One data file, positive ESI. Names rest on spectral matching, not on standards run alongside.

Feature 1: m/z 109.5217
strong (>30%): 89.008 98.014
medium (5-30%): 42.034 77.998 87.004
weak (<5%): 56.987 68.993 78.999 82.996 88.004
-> No confident match or formula. tR 7.3 min. Energy setting: 30.

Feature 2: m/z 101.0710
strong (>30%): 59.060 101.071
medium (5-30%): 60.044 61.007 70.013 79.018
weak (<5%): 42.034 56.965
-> Ion formula C4H9N2O+; adduct and structure open. tR 7.3 min. Energy setting: 30.
Annotated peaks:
101.071 precursor
60.044 C2H6NO+
59.060 C2H7N2+

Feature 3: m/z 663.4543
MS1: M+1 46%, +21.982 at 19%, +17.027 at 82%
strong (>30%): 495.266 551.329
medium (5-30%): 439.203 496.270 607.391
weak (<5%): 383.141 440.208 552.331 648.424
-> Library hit: Tris(2,4-di-tert-butylphenyl)phosphate; C42H63O4P; [M+H]+; CC(C)(C)c1ccc(OP(=O)(Oc2ccc(C(C)(C)C)cc2C(C)(C)C)Oc2ccc(C(C)(C)C)cc2C(C)(C)C)c(C(C)(C)C)c1. tR 7.4 min. Energy setting: 30.
Annotated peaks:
607.391 C38H56O4P+
551.329 C34H48O4P+
495.266 C30H40O4P+
439.203 C26H32O4P+
383.141 C22H24O4P+

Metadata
Organism: Lacticaseibacillus casei
Mass spectrometer: Thermo Orbitrap Exploris 120
Genotype: wild type
Time: 2 hours
Material: bacterial cells
Medium: MRS
Dose: 1.5 mM
Method: positive ion mode, reversed phase
Treatment: hydrogen peroxide oxidative stress
Title: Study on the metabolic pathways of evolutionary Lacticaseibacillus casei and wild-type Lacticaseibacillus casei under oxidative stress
